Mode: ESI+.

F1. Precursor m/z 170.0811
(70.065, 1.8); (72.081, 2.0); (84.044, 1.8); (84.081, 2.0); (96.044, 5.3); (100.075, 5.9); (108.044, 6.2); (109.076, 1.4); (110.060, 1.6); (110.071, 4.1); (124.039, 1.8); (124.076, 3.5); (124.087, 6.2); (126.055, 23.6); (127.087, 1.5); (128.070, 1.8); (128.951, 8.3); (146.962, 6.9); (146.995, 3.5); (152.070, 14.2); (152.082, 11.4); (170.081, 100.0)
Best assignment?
Composition C8H12NO3+; not identified further. Observed at 21 s.
Annotated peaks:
  170.081: precursor
  152.070: C8H10NO2+ (H2O lost)
  128.070: C6H10NO2+ (C2H2O lost)
  126.055: C6H8NO2+ (C2H4O lost)
  124.076: C7H10NO+ (CH2O2 lost)
  124.039: C6H6NO2+ (C2H6O lost)
  110.060: C6H8NO+ (C2H4O2 lost)
  108.044: C6H6NO+ (C2H6O2 lost)
  100.075: C5H10NO+ (C3H2O2 lost)
  96.044: C5H6NO+ (C3H6O2 lost)
  84.081: C5H10N+ (C3H2O3 lost)
  84.044: C4H6NO+ (C4H6O2 lost)
  72.081: C4H10N+ (C4H2O3 lost)
  70.065: C4H8N+

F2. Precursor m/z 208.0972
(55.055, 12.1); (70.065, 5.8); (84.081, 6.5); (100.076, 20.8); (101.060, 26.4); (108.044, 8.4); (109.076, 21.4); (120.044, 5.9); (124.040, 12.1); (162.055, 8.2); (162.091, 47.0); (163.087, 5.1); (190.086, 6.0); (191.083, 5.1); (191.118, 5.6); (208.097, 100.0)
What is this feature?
Composition C11H14NO3+; not identified further. Observed at 25 s.
Annotated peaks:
  208.097: precursor
  190.086: C11H12NO2+ (H2O lost)
  162.091: C10H12NO+ (CH2O2 lost)
  162.055: C9H8NO2+ (C2H6O lost)
  124.040: C6H6NO2+ (C5H8O lost)
  120.044: C7H6NO+ (C4H8O2 lost)
  108.044: C6H6NO+
  101.060: C5H9O2+
  100.076: C5H10NO+
  84.081: C5H10N+
  70.065: C4H8N+
  55.055: C4H7+

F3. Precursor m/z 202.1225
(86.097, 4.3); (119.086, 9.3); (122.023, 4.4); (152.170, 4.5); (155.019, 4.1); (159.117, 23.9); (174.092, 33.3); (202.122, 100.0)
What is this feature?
Best ion formula, uncertain: C13H16NO+. Observed at 181 s.
Annotated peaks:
  202.122: precursor
  174.092: C11H12NO+ (C2H4 lost)
  159.117: C12H15+ (HNCO lost)
  119.086: C9H11+ (C4H5NO lost)
  86.097: C5H12N+

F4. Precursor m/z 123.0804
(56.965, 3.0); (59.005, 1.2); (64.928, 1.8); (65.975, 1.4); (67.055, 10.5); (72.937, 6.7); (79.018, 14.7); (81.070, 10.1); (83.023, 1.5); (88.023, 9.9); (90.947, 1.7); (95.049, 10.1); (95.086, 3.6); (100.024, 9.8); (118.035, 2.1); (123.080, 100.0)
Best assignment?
C8H11O+; most likely C8H10O as [M+H]+. No structure assigned. Observed at 224 s.
Annotated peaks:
  123.080: precursor
  95.086: C7H11+ (CO lost)
  95.049: C6H7O+ (C2H4 lost)
  81.070: C6H9+ (C2H2O lost)
  79.018: C5H3O+ (C3H8 lost)
  67.055: C5H7+ (C3H4O lost)

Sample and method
Sample origin: Rattus
Instrument: Q Exactive
Preparation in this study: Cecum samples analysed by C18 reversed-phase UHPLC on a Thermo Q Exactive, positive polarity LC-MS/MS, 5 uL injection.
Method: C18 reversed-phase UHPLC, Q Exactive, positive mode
Material: cecum
Data set: SEED - Rat Cecum
MassIVE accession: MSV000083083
